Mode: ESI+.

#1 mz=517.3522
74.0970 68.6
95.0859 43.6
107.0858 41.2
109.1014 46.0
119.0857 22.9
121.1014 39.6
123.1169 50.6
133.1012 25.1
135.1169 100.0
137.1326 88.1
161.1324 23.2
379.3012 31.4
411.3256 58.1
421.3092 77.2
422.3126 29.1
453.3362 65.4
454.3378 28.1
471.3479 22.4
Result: Ion C31H49O6+, likely [M+H]+ of C31H48O6; structure open. Estimated probability 0.96. Observed at 8.0 min.
Assigned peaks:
- 95.0859 C7H11+
- 107.0858 C8H11+
- 109.1014 C8H13+
- 119.0857 C9H11+
- 137.1326 C10H17+
- 161.1324 C12H17+
- 379.3012 C27H39O+ (loss of C4H10O5)
- 411.3256 C28H43O2+ (loss of C3H6O4)
- 453.3362 C30H45O3+ (loss of CH2O2 + H2O)
- 471.3479 C30H47O4+ (loss of CH2O2)

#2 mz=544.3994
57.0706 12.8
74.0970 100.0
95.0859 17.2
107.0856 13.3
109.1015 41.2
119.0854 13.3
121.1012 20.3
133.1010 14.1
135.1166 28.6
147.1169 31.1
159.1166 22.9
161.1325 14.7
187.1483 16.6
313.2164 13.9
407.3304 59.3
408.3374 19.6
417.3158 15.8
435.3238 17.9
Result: The ion is C33H54NO5+. Estimated probability 0.99. Observed at 8.1 min.
Assigned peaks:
- 57.0706 C4H9+
- 95.0859 C7H11+
- 107.0856 C8H11+
- 109.1015 C8H13+
- 119.0854 C9H11+
- 161.1325 C12H17+
- 187.1483 C14H19+
- 313.2164 C21H29O2+
- 407.3304 C29H43O+ (loss of C4H11NO4)
- 417.3158 C30H41O+ (loss of C3H13NO4)

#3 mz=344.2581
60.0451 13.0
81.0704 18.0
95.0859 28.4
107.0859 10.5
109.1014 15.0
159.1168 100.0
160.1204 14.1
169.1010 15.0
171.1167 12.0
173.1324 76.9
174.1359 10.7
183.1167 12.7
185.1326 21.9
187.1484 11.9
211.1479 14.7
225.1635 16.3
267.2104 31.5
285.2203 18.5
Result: Ion C22H34NO2+, likely [M+H]+ of C22H33NO2; structure open. Estimated probability 0.96. Observed at 8.1 min.
Assigned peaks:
- 60.0451 C2H6NO+
- 81.0704 C6H9+
- 95.0859 C7H11+
- 107.0859 C8H11+
- 109.1014 C8H13+
- 169.1010 C13H13+ (loss of C9H21NO2)
- 171.1167 C13H15+ (loss of C9H19NO2)
- 183.1167 C14H15+ (loss of C8H19NO2)
- 185.1326 C14H17+ (loss of C8H17NO2)
- 187.1484 C14H19+ (loss of C8H15NO2)
- 211.1479 C16H19+ (loss of C6H15NO2)
- 225.1635 C17H21+ (loss of C5H13NO2)
- 267.2104 C20H27+ (loss of C2H7NO2)

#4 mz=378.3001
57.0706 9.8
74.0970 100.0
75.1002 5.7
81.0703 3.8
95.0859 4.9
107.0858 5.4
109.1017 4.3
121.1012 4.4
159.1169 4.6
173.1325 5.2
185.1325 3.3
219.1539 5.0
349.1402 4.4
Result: The ion is C23H40NO3+. Estimated probability 0.97. Observed at 7.9 min.
Assigned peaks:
- 57.0706 C4H9+
- 95.0859 C7H11+
- 107.0858 C8H11+
- 109.1017 C8H13+

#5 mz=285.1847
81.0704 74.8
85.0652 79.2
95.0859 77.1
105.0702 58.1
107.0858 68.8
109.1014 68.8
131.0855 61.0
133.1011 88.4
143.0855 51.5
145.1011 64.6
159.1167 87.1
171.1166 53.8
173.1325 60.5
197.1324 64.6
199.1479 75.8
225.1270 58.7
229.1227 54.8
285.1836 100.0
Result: No confident match or formula. Observed at 8.0 min.

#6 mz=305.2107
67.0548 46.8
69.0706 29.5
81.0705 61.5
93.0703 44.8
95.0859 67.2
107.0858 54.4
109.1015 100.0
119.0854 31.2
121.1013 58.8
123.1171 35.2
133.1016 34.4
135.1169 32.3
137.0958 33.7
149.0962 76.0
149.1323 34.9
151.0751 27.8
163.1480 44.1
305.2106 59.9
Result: The ion is C19H29O3+. Estimated probability 1.00. Observed at 7.7 min.
Assigned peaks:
- 67.0548 C5H7+
- 69.0706 C5H9+
- 81.0705 C6H9+
- 93.0703 C7H9+
- 95.0859 C7H11+
- 107.0858 C8H11+ (loss of C11H18O3)
- 109.1015 C8H13+ (loss of C11H16O3)
- 119.0854 C9H11+ (loss of C10H18O3)
- 137.0958 C9H13O+ (loss of C10H16O2)
- 149.0962 C10H13O+ (loss of C9H16O2)
- 149.1323 C11H17+ (loss of C8H12O3)
- 151.0751 C9H11O2+ (loss of C10H18O)
- 163.1480 C12H19+ (loss of C7H10O3)
- 305.2106 precursor

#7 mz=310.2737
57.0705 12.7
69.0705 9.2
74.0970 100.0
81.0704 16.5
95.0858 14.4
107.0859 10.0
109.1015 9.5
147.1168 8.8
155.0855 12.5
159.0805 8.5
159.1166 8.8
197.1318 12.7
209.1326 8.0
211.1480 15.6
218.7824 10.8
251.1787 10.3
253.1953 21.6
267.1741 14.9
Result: The ion is C19H36NO2+. Estimated probability 0.98. Observed at 7.8 min.
Assigned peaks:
- 57.0705 C4H9+
- 69.0705 C5H9+
- 74.0970 C4H12N+
- 81.0704 C6H9+
- 95.0858 C7H11+
- 107.0859 C8H11+
- 109.1015 C8H13+

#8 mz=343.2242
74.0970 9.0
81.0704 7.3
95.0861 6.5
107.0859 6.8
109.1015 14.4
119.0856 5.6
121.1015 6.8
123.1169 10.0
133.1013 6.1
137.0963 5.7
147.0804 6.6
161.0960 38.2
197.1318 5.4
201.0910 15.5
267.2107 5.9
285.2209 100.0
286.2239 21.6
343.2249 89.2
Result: The ion is C20H32NaO3+. Another ion of the same compound would help confirm this. Estimated probability 0.92. Observed at 7.9 min.
Assigned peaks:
- 81.0704 C6H9+
- 95.0861 C7H11+
- 107.0859 C8H11+
- 109.1015 C8H13+
- 119.0856 C9H11+
- 137.0963 C9H13O+
- 147.0804 C10H11O+ (loss of C10H21NaO2)
- 161.0960 C11H13O+ (loss of C9H19NaO2)
- 267.2107 C20H27+ (loss of H5NaO3)
- 285.2209 C20H29O+ (loss of H3NaO2)
- 343.2249 precursor

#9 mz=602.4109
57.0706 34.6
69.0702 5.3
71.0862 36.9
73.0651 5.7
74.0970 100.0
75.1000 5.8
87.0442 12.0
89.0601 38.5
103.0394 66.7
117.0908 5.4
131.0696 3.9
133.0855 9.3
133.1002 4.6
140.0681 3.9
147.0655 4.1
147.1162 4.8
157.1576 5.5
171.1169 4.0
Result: The ion is C28H60NO12+. Estimated probability 1.00. Observed at 7.7 min.
Assigned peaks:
- 57.0706 C4H9+
- 69.0702 C5H9+
- 71.0862 C5H11+
- 73.0651 C4H9O+
- 87.0442 C4H7O2+
- 89.0601 C4H9O2+
- 103.0394 C4H7O3+
- 117.0908 C6H13O2+
- 147.0655 C6H11O4+
- 171.1169 C13H15+

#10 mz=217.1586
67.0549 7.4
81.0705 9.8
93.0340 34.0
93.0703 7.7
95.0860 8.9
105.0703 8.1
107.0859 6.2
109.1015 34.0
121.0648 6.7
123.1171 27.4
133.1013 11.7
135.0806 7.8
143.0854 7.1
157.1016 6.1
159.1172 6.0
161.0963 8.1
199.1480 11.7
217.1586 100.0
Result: The ion is C15H21O+. Estimated probability 1.00. Observed at 7.7 min.
Assigned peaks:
- 67.0549 C5H7+ (loss of C10H14O)
- 81.0705 C6H9+ (loss of C9H12O)
- 93.0340 C6H5O+ (loss of C9H16)
- 93.0703 C7H9+ (loss of C8H12O)
- 95.0860 C7H11+ (loss of C8H10O)
- 105.0703 C8H9+ (loss of C7H12O)
- 107.0859 C8H11+ (loss of C7H10O)
- 109.1015 C8H13+ (loss of C7H8O)
- 121.0648 C8H9O+ (loss of C7H12)
- 135.0806 C9H11O+ (loss of C6H10)
- 143.0854 C11H11+ (loss of C4H10O)
- 157.1016 C12H13+ (loss of C3H8O)
- 161.0963 C11H13O+ (loss of C4H8)
- 199.1480 C15H19+ (loss of H2O)
- 217.1586 precursor

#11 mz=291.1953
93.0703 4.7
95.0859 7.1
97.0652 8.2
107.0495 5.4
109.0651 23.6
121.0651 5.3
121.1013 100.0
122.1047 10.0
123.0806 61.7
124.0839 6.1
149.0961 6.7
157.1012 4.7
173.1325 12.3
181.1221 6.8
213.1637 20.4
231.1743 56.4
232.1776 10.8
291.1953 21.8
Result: Ion C18H27O3+, likely [M+H]+ of C18H26O3; structure open. Estimated probability 0.90. Observed at 7.8 min.
Chance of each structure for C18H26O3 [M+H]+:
- COC(=O)C1(C)CCCC2(C)C3CCC(=O)C=C3CCC12, p=0.28
- COC(=O)C1(C)CCCC2(C)C3=CC(=O)CCC3CCC12, p=0.06
- C=C1CCC2C(C(=O)OC)CCCC2(C)C1C=CC(C)=O, p=0.05
- none of these, p=0.61
Assigned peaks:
- 93.0703 C7H9+ (loss of C11H18O3)
- 95.0859 C7H11+ (loss of C11H16O3)
- 97.0652 C6H9O+ (loss of C12H18O2)
- 107.0495 C7H7O+ (loss of C11H20O2)
- 109.0651 C7H9O+ (loss of C11H18O2)
- 121.0651 C8H9O+ (loss of C10H18O2)
- 123.0806 C8H11O+ (loss of C10H16O2)
- 149.0961 C10H13O+ (loss of C8H14O2)
- 157.1012 C12H13+ (loss of C6H14O3)
- 181.1221 C11H17O2+ (loss of C7H10O)
- 213.1637 C16H21+ (loss of C2H6O3)
- 231.1743 C16H23O+ (loss of C2H4O2)
- 291.1953 precursor

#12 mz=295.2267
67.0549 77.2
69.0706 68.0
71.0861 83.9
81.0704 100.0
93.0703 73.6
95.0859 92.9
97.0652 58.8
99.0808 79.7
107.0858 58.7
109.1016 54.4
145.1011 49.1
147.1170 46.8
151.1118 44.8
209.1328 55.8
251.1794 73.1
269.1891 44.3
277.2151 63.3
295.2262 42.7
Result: The ion is C18H31O3+. Estimated probability 1.00. Observed at 7.8 min.
Assigned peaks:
- 67.0549 C5H7+
- 69.0706 C5H9+
- 71.0861 C5H11+
- 81.0704 C6H9+
- 93.0703 C7H9+
- 95.0859 C7H11+
- 97.0652 C6H9O+ (loss of C12H22O2)
- 99.0808 C6H11O+ (loss of C12H20O2)
- 107.0858 C8H11+ (loss of C10H20O3)
- 109.1016 C8H13+ (loss of C10H18O3)
- 151.1118 C10H15O+ (loss of C8H16O2)
- 295.2262 precursor

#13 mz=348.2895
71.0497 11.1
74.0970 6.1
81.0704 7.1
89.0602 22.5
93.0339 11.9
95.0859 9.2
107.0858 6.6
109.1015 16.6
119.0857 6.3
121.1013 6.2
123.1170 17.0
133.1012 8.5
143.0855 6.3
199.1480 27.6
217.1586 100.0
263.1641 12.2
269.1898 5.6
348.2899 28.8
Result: The ion is C22H38NO2+. Estimated probability 0.99. Observed at 7.7 min.
Assigned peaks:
- 71.0497 C4H7O+
- 74.0970 C4H12N+
- 81.0704 C6H9+
- 93.0339 C6H5O+
- 95.0859 C7H11+
- 107.0858 C8H11+
- 109.1015 C8H13+
- 119.0857 C9H11+
- 143.0855 C11H11+
- 217.1586 C15H21O+ (loss of C7H17NO)
- 348.2899 precursor

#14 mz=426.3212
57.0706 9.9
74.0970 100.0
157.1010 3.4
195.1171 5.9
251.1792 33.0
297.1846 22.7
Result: The ion is C24H44NO5+. Estimated probability 0.99. Observed at 7.7 min.
Assigned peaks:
- 57.0706 C4H9+
- 195.1171 C15H15+

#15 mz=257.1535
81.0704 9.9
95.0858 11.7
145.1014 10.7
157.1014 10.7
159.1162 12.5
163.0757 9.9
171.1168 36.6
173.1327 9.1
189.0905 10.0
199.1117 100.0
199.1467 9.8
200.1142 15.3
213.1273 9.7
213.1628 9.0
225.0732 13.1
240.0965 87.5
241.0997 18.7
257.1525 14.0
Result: The ion is C17H21O2+. Estimated probability 0.97. Observed at 7.6 min.
Assigned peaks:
- 81.0704 C6H9+ (loss of C11H12O2)
- 95.0858 C7H11+ (loss of C10H10O2)
- 157.1014 C12H13+ (loss of C5H8O2)
- 163.0757 C10H11O2+ (loss of C7H10)
- 171.1168 C13H15+ (loss of C4H6O2)
- 189.0905 C12H13O2+ (loss of C5H8)
- 199.1117 C14H15O+ (loss of C3H6O)
- 213.1273 C15H17O+ (loss of C2H4O)
- 257.1525 precursor

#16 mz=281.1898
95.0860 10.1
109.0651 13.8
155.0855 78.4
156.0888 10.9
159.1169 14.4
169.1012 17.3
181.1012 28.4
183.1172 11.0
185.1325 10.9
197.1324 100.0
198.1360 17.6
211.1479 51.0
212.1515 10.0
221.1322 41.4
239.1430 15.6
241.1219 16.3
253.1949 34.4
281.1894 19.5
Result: The ion is C20H25O+. Estimated probability 1.00. Observed at 8.0 min.
Assigned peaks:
- 95.0860 C7H11+ (loss of C13H14O)
- 109.0651 C7H9O+ (loss of C13H16)
- 155.0855 C12H11+ (loss of C8H14O)
- 169.1012 C13H13+ (loss of C7H12O)
- 181.1012 C14H13+ (loss of C6H12O)
- 183.1172 C14H15+ (loss of C6H10O)
- 185.1325 C14H17+ (loss of C6H8O)
- 197.1324 C15H17+ (loss of C5H8O)
- 211.1479 C16H19+ (loss of C4H6O)
- 221.1322 C17H17+ (loss of C3H8O)
- 239.1430 C17H19O+ (loss of C3H6)
- 253.1949 C19H25+ (loss of CO)
- 281.1894 precursor

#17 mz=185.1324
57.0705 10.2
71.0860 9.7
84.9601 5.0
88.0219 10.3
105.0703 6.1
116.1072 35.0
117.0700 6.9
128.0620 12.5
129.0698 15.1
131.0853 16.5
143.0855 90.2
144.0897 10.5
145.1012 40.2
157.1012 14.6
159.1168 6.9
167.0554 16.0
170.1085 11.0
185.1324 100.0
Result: The ion is C14H17+. Estimated probability 0.97. Observed at 7.7 min.
Assigned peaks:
- 57.0705 C4H9+ (loss of C10H8)
- 71.0860 C5H11+ (loss of C9H6)
- 105.0703 C8H9+ (loss of C6H8)
- 117.0700 C9H9+ (loss of C5H8)
- 128.0620 C10H8+•
- 129.0698 C10H9+ (loss of C4H8)
- 143.0855 C11H11+ (loss of C3H6)
- 157.1012 C12H13+ (loss of C2H4)
- 170.1085 C13H14+•
- 185.1324 precursor

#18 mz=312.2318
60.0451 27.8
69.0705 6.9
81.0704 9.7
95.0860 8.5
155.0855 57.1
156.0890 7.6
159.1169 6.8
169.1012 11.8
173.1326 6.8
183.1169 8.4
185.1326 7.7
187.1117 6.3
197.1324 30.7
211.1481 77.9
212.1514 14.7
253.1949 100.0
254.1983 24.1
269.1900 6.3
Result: The ion is C21H30NO+. Estimated probability 0.94. Observed at 8.0 min.
Assigned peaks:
- 60.0451 C2H6NO+
- 69.0705 C5H9+
- 81.0704 C6H9+
- 95.0860 C7H11+
- 155.0855 C12H11+ (loss of C9H19NO)
- 169.1012 C13H13+ (loss of C8H17NO)
- 183.1169 C14H15+ (loss of C7H15NO)
- 185.1326 C14H17+ (loss of C7H13NO)
- 187.1117 C13H15O+ (loss of C8H15N)
- 197.1324 C15H17+ (loss of C6H13NO)
- 211.1481 C16H19+ (loss of C5H11NO)
- 253.1949 C19H25+ (loss of C2H5NO)
- 269.1900 C19H25O+ (loss of C2H5N)

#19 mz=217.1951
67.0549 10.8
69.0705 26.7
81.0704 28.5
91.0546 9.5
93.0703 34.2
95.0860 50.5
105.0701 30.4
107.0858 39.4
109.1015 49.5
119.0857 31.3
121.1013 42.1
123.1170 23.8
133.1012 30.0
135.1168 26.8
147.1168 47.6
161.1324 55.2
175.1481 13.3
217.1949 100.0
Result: The ion is C16H25+. Estimated probability 1.00. Observed at 7.9 min.
Assigned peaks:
- 67.0549 C5H7+ (loss of C11H18)
- 69.0705 C5H9+ (loss of C11H16)
- 81.0704 C6H9+ (loss of C10H16)
- 91.0546 C7H7+ (loss of C9H18)
- 93.0703 C7H9+ (loss of C9H16)
- 95.0860 C7H11+ (loss of C9H14)
- 105.0701 C8H9+ (loss of C8H16)
- 107.0858 C8H11+ (loss of C8H14)
- 109.1015 C8H13+ (loss of C8H12)
- 119.0857 C9H11+ (loss of C7H14)
- 161.1324 C12H17+ (loss of C4H8)
- 175.1481 C13H19+ (loss of C3H6)
- 217.1949 precursor

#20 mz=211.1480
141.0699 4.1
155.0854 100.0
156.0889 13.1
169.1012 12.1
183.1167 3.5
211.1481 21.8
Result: The ion is C16H19+. Estimated probability 0.99. Observed at 8.0 min.
Assigned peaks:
- 141.0699 C11H9+ (loss of C5H10)
- 155.0854 C12H11+ (loss of C4H8)
- 169.1012 C13H13+ (loss of C3H6)
- 211.1481 precursor

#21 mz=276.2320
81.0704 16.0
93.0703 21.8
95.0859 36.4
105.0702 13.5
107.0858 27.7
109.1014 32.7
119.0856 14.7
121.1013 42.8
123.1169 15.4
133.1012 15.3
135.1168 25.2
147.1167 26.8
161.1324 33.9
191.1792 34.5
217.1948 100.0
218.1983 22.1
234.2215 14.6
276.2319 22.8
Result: Best ion formula, uncertain: C18H30NO+. Estimated probability 0.82. Observed at 8.0 min.
Assigned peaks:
- 81.0704 C6H9+ (loss of C12H21NO)
- 93.0703 C7H9+ (loss of C11H21NO)
- 95.0859 C7H11+ (loss of C11H19NO)
- 105.0702 C8H9+ (loss of C10H21NO)
- 107.0858 C8H11+ (loss of C10H19NO)
- 109.1014 C8H13+ (loss of C10H17NO)
- 119.0856 C9H11+ (loss of C9H19NO)
- 161.1324 C12H17+ (loss of C6H13NO)
- 191.1792 C14H23+ (loss of C4H7NO)
- 217.1948 C16H25+ (loss of C2H5NO)
- 234.2215 C16H28N+ (loss of C2H2O)
- 276.2319 precursor

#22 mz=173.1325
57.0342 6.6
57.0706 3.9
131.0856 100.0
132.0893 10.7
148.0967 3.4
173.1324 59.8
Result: The ion is C13H17+. Estimated probability 0.97. Observed at 7.7 min.

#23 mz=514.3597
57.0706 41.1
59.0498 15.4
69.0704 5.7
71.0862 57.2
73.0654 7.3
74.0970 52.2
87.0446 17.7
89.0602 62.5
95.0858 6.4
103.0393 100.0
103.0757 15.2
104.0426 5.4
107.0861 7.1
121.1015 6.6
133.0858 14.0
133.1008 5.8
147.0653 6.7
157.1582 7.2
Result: The ion is C24H52NO10+. Estimated probability 1.00. Observed at 7.7 min.
Assigned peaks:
- 57.0706 C4H9+
- 59.0498 C3H7O+
- 69.0704 C5H9+
- 71.0862 C5H11+
- 73.0654 C4H9O+
- 87.0446 C4H7O2+
- 89.0602 C4H9O2+
- 95.0858 C7H11+
- 103.0393 C4H7O3+
- 103.0757 C5H11O2+
- 107.0861 C8H11+
- 147.0653 C6H11O4+
- 157.1582 C10H21O+

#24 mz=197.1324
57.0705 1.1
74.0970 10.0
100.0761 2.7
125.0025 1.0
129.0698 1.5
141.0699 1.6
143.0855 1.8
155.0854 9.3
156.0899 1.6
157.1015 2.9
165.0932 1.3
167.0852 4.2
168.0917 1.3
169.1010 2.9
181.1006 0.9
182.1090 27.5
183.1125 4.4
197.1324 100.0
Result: The ion is C15H17+. Estimated probability 0.96. Observed at 8.0 min.
Assigned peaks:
- 129.0698 C10H9+ (loss of C5H8)
- 141.0699 C11H9+ (loss of C4H8)
- 143.0855 C11H11+ (loss of C4H6)
- 155.0854 C12H11+ (loss of C3H6)
- 157.1015 C12H13+ (loss of C3H4)
- 167.0852 C13H11+ (loss of C2H6)
- 169.1010 C13H13+ (loss of C2H4)
- 182.1090 C14H14+•
- 197.1324 precursor

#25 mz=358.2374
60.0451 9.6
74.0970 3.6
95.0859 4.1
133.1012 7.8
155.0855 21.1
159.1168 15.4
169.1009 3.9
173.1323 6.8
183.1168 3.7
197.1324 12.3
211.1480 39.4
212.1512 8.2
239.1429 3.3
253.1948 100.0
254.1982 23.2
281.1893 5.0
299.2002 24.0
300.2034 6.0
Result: The ion is C22H32NO3+. Estimated probability 0.99. Observed at 7.9 min.
Assigned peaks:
- 60.0451 C2H6NO+
- 95.0859 C7H11+
- 155.0855 C12H11+
- 197.1324 C15H17+ (loss of C7H15NO3)
- 211.1480 C16H19+ (loss of C6H13NO3)
- 253.1948 C19H25+ (loss of C3H7NO3)
- 299.2002 C20H27O2+ (loss of C2H5NO)

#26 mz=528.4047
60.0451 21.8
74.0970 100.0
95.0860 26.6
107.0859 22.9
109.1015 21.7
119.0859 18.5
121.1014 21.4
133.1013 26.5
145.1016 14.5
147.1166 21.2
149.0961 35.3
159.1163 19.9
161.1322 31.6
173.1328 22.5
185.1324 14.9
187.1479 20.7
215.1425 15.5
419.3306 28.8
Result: The ion is C33H54NO4+. Estimated probability 0.94. Observed at 7.7 min.
Assigned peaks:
- 95.0860 C7H11+
- 107.0859 C8H11+
- 109.1015 C8H13+
- 119.0859 C9H11+
- 149.0961 C10H13O+
- 161.1322 C12H17+
- 185.1324 C14H17+
- 187.1479 C14H19+
- 215.1425 C15H19O+
- 419.3306 C30H43O+ (loss of C3H11NO3)

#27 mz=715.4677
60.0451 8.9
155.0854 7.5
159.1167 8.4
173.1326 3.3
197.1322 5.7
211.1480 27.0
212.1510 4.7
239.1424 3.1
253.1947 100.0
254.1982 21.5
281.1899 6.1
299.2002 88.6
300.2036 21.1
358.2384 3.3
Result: The ion is C44H63N2O6+. Estimated probability 0.93. Observed at 8.0 min.
Chance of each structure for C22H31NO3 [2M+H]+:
- CC(=O)NC1CC2C(C)(C(=O)O)CCCC2(C)c2ccc(C(C)C)cc21 (in silico), p=0.21
- none of these, p=0.79
Assigned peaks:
- 60.0451 C2H6NO+
- 155.0854 C12H11+
- 197.1322 C15H17+
- 211.1480 C16H19+
- 253.1947 C19H25+
- 281.1899 C20H25O+
- 299.2002 C20H27O2+

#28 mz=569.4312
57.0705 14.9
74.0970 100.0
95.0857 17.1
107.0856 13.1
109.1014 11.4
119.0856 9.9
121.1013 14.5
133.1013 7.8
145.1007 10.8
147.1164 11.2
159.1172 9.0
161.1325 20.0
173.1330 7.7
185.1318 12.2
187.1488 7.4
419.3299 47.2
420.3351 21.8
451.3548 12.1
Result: The ion is C35H57N2O4+. Another ion of the same compound would help confirm this. Estimated probability 0.90. Observed at 7.7 min.
Assigned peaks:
- 57.0705 C4H9+
- 74.0970 C4H12N+
- 95.0857 C7H11+
- 107.0856 C8H11+
- 109.1014 C8H13+
- 119.0856 C9H11+
- 161.1325 C12H17+
- 187.1488 C14H19+
- 451.3548 C26H47N2O4+ (loss of C9H10)

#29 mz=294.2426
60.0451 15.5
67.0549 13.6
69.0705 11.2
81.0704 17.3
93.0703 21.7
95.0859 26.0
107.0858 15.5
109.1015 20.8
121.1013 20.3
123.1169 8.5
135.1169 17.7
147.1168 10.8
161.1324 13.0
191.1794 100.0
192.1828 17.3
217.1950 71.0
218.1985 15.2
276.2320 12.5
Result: Best ion formula, uncertain: C18H32NO2+. Estimated probability 0.85. Observed at 8.0 min.
Assigned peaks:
- 60.0451 C2H6NO+
- 67.0549 C5H7+
- 69.0705 C5H9+
- 81.0704 C6H9+
- 93.0703 C7H9+
- 95.0859 C7H11+ (loss of C11H21NO2)
- 107.0858 C8H11+ (loss of C10H21NO2)
- 109.1015 C8H13+ (loss of C10H19NO2)
- 161.1324 C12H17+ (loss of C6H15NO2)
- 191.1794 C14H23+ (loss of C4H9NO2)
- 217.1950 C16H25+ (loss of C2H7NO2)
- 276.2320 C18H30NO+ (loss of H2O)

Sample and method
Source given for the study: environmental samples
Instrument: Q Exactive HF
Preparation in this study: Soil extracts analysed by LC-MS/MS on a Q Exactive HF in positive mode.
Method: positive mode LC-MS/MS, Q Exactive HF
Setting: forest
Material: forest soil
Dataset: Tuebingen Forest Soil Meta-Metabolome
